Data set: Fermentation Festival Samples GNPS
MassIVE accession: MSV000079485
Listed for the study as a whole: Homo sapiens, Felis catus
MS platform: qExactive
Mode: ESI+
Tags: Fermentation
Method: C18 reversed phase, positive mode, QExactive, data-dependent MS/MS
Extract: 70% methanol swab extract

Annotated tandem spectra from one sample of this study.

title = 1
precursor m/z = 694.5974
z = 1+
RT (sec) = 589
107.0862 [7] C8H11+
109.1016 [47] C8H13+
111.1172 [13] C8H15+
121.1010 [24] C9H13+
123.1169 [42] C9H15+
135.1168 [29] C10H15+
175.1478 [9] C13H19+
395.3143 [24] C24H43O4+
397.3307 [100] C24H45O4+
407.3159 [32] C25H43O4+
409.3273 [8]
435.3480 [61] C27H47O4+
561.4875 [32] C36H65O4+
589.5168 [26] C38H69O4+
//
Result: Level 3: TG 39:2 | C42H76O6 | [M+NH4]+. Only the total of carbons and double bonds is known.

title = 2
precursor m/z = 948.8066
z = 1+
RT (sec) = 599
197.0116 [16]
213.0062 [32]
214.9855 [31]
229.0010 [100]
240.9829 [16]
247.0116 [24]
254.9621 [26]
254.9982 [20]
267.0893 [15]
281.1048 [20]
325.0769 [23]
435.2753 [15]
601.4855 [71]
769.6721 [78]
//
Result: Not annotated.

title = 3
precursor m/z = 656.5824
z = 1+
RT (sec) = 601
109.1014 [61] C8H13+
123.1167 [27] C9H15+
127.1118 [19] C8H15O+
137.1323 [24] C10H17+
155.1428 [61] C10H19O+
183.1742 [26] C12H23O+
211.2052 [22] C14H27O+
383.3149 [100] C23H43O4+
397.3314 [23] C24H45O4+
411.3461 [99] C25H47O4+
439.3776 [63] C27H51O4+
467.4086 [64] C29H55O4+
495.4382 [20]
523.4699 [40] C33H63O4+
//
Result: Lipid: TG 36:0 (C39H74O6, [M+NH4]+). Sum composition; the individual chains are not resolved.

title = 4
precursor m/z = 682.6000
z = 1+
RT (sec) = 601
109.1014 [44] C8H13+
121.1013 [20] C9H13+
127.1116 [22] C8H15O+
135.1169 [19] C10H15+
137.1323 [22] C10H17+
155.1429 [62] C10H19O+
265.2521 [20] C18H33O+
383.3149 [100] C23H43O4+
411.3462 [21] C25H47O4+
437.3624 [28] C27H49O4+
465.3939 [35] C29H53O4+
493.4242 [72] C31H57O4+
521.4581 [20] C33H61O4+
549.4884 [17] C35H65O4+
//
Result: [M+NH4]+ of TG 38:1, C41H76O6 (rule-based lipid annotation). Only the total of carbons and double bonds is known.

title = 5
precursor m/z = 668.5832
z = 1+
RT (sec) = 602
107.0858 [23] C8H11+
109.1015 [34] C8H13+
121.1011 [41] C9H13+
123.1170 [35] C9H15+
135.1167 [30] C10H15+
173.1171 [35] C9H17O3+
205.1950 [27] C15H25+
313.2735 [36] C19H37O3+
369.2988 [64] C22H41O4+
383.3151 [21] C23H43O4+
395.3157 [58] C24H43O4+
411.3450 [100] C25H47O4+
535.4719 [12] C34H63O4+
563.5049 [11] C36H67O4+
//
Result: triacylglycerol; TG 37:1; C40H74O6; [M+NH4]+.

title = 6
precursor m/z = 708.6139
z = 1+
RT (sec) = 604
109.1015 [81] C8H13+
121.1014 [45] C9H13+
123.1171 [31] C9H15+
127.1118 [60] C8H15O+
135.1168 [38] C10H15+
149.1320 [22] C11H17+
155.1427 [35] C10H19O+
409.3306 [77] C25H45O4+
411.3461 [100] C25H47O4+
437.3636 [42] C27H49O4+
465.3932 [49] C29H53O4+
491.4089 [29] C31H55O4+
519.4402 [39] C33H59O4+
547.4703 [35] C35H63O4+
//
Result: Lipid: TG 40:2 (C43H78O6, [M+NH4]+).

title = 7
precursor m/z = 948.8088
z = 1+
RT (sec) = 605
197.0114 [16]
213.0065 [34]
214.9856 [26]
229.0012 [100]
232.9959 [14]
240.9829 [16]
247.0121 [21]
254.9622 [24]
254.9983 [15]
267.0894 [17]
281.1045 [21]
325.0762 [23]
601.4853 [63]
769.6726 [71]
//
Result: Unassigned.

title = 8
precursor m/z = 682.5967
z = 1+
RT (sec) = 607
109.1014 [39] C8H13+
111.1170 [16] C8H15+
121.1012 [17] C9H13+
123.1169 [19] C9H15+
135.1167 [19] C10H15+
137.1322 [11] C10H17+
149.1325 [9] C11H17+
211.2053 [24] C14H27O+
265.2523 [15] C18H33O+
383.3149 [100] C23H43O4+
409.3306 [32] C25H45O4+
411.3461 [20] C25H47O4+
437.3620 [56] C27H49O4+
549.4868 [60] C35H65O4+
//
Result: Lipid: TG 38:1 (C41H76O6, [M+NH4]+).

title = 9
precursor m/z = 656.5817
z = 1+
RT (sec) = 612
109.1013 [24] C8H13+
111.1169 [6] C8H15+
123.1169 [13] C9H15+
125.1324 [3]
137.1323 [7] C10H17+
151.1479 [2]
211.2053 [9] C14H27O+
221.2264 [3]
239.2364 [19] C16H31O+
355.2838 [10] C21H39O4+
383.3148 [100] C23H43O4+
411.3460 [22] C25H47O4+
523.4717 [15] C33H63O4+
551.5027 [23] C35H67O4+
//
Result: Level 3: TG 36:0 | C39H74O6 | [M+NH4]+. Only the total of carbons and double bonds is known.

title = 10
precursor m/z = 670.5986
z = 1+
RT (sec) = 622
109.1014 [65] C8H13+
111.1170 [23] C8H15+
123.1170 [37] C9H15+
127.1116 [21] C8H15O+
137.1323 [22] C10H17+
239.2372 [24] C16H31O+
383.3151 [44] C23H43O4+
397.3311 [100] C24H45O4+
411.3468 [94] C25H47O4+
425.3630 [53] C26H49O4+
453.3929 [21] C28H53O4+
481.4247 [14] C30H57O4+
509.4554 [32] C32H61O4+
537.4873 [77] C34H65O4+
//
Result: Level 3: TG 37:0 | C40H76O6 | [M+NH4]+. Only the total of carbons and double bonds is known.

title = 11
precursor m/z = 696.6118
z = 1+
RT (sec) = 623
107.0856 [4]
109.1014 [28] C8H13+
111.1171 [14] C8H15+
121.1015 [11] C9H13+
123.1169 [20] C9H15+
135.1168 [17] C10H15+
137.1326 [11] C10H17+
151.1481 [9] C11H19+
265.2520 [19] C18H33O+
397.3311 [100] C24H45O4+
409.3286 [9]
425.3619 [13] C26H49O4+
437.3614 [51] C27H49O4+
563.5037 [59] C36H67O4+
//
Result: Level 3: TG 39:1 | C42H78O6 | [M+NH4]+. Sum composition; the individual chains are not resolved.

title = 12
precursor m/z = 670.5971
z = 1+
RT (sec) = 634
109.1014 [38] C8H13+
111.1171 [11] C8H15+
123.1169 [23] C9H15+
137.1324 [13] C10H17+
225.2210 [9] C15H29O+
239.2365 [19] C16H31O+
369.2997 [21] C22H41O4+
383.3152 [51] C23H43O4+
397.3308 [100] C24H45O4+
411.3463 [42] C25H47O4+
425.3622 [7] C26H49O4+
537.4871 [29] C34H65O4+
551.5031 [7] C35H67O4+
565.5185 [28] C36H69O4+
//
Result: Lipid: TG 37:0 (C40H76O6, [M+NH4]+). Sum composition; the individual chains are not resolved.

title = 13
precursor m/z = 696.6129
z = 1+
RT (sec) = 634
109.1013 [39] C8H13+
111.1174 [14] C8H15+
121.1011 [13] C9H13+
123.1172 [17] C9H15+
135.1169 [17] C10H15+
265.2521 [17] C18H33O+
397.3307 [100] C24H45O4+
409.3302 [28] C25H45O4+
411.3468 [11] C25H47O4+
423.3463 [31] C26H47O4+
437.3621 [21] C27H49O4+
563.5033 [24] C36H67O4+
577.5153 [15]
591.5338 [16] C38H71O4+
//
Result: [M+NH4]+ of TG 39:1, C42H78O6 (rule-based lipid annotation).

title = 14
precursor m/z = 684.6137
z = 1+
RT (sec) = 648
109.1015 [61] C8H13+
111.1171 [11] C8H15+
123.1171 [29] C9H15+
127.1119 [30] C8H15O+
155.1428 [21] C10H19O+
211.2053 [11] C14H27O+
239.2364 [19] C16H31O+
359.0269 [18]
411.3462 [100] C25H47O4+
425.3622 [19] C26H49O4+
439.3794 [62] C27H51O4+
467.4095 [25] C29H55O4+
495.4402 [25] C31H59O4+
523.4716 [38] C33H63O4+
//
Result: Lipid: TG 38:0 (C41H78O6, [M+NH4]+). Sum composition; the individual chains are not resolved.

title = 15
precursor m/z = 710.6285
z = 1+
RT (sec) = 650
109.1014 [48] C8H13+
121.1013 [21] C9H13+
127.1117 [24] C8H15O+
135.1167 [18] C10H15+
137.1324 [15] C10H17+
155.1428 [40] C10H19O+
183.1739 [18] C12H23O+
265.2523 [20] C18H33O+
411.3463 [100] C25H47O4+
437.3624 [24] C27H49O4+
439.3789 [18] C27H51O4+
465.3927 [30] C29H53O4+
493.4242 [40] C31H57O4+
521.4565 [48] C33H61O4+
//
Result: [M+NH4]+ of TG 40:1, C43H80O6 (rule-based lipid annotation). Only the total of carbons and double bonds is known.

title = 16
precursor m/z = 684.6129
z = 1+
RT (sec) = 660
109.1014 [20] C8H13+
111.1170 [5] C8H15+
123.1169 [13] C9H15+
125.1324 [2]
137.1322 [6] C10H17+
151.1479 [3]
211.2057 [4] C14H27O+
221.2261 [2]
239.2365 [20] C16H31O+
383.3151 [12] C23H43O4+
411.3462 [100] C25H47O4+
439.3771 [8] C27H51O4+
551.5025 [38] C35H67O4+
//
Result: triacylglycerol; TG 38:0; C41H78O6; [M+NH4]+. Sum composition; the individual chains are not resolved.

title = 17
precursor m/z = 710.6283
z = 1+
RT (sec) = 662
107.0857 [7] C8H11+
109.1014 [36] C8H13+
111.1171 [11] C8H15+
121.1012 [15] C9H13+
123.1169 [17] C9H15+
135.1167 [24] C10H15+
137.1323 [8] C10H17+
239.2366 [20] C16H31O+
265.2521 [19] C18H33O+
411.3460 [100] C25H47O4+
437.3619 [84] C27H49O4+
465.3934 [10] C29H53O4+
523.4722 [8] C33H63O4+
577.5184 [57] C37H69O4+
//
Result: triacylglycerol; TG 40:1; C43H80O6; [M+NH4]+.

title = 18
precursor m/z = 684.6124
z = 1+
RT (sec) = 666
109.1014 [29] C8H13+
111.1170 [8] C8H15+
123.1168 [18] C9H15+
125.1327 [4]
137.1324 [9] C10H17+
151.1478 [4] C11H19+
239.2365 [22] C16H31O+
267.2678 [7] C18H35O+
383.3149 [73] C23H43O4+
411.3462 [100] C25H47O4+
439.3759 [3]
447.3470 [2]
551.5024 [20] C35H67O4+
579.5337 [29] C37H71O4+
//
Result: triacylglycerol; TG 38:0; C41H78O6; [M+NH4]+. Sum composition; the individual chains are not resolved.

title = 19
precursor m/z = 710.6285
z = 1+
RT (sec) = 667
109.1014 [34] C8H13+
111.1170 [15] C8H15+
121.1012 [19] C9H13+
123.1170 [18] C9H15+
135.1167 [18] C10H15+
137.1323 [8] C10H17+
247.2420 [9] C18H31+
265.2524 [25] C18H33O+
267.2679 [8] C18H35O+
409.3308 [89] C25H45O4+
411.3462 [100] C25H47O4+
437.3620 [16] C27H49O4+
577.5176 [12] C37H69O4+
605.5498 [42] C39H73O4+
//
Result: Lipid: TG 40:1 (C43H80O6, [M+NH4]+).

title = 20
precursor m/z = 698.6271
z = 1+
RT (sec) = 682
109.1014 [57] C8H13+
111.1171 [19] C8H15+
123.1170 [37] C9H15+
125.1328 [7] C9H17+
127.1121 [12] C8H15O+
137.1320 [21] C10H17+
239.2365 [12] C16H31O+
397.3307 [40] C24H45O4+
411.3463 [93] C25H47O4+
425.3623 [100] C26H49O4+
439.3779 [37] C27H51O4+
453.3930 [6] C28H53O4+
529.1268 [5]
565.5182 [82] C36H69O4+
//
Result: Level 3: TG 39:0 | C42H80O6 | [M+NH4]+.
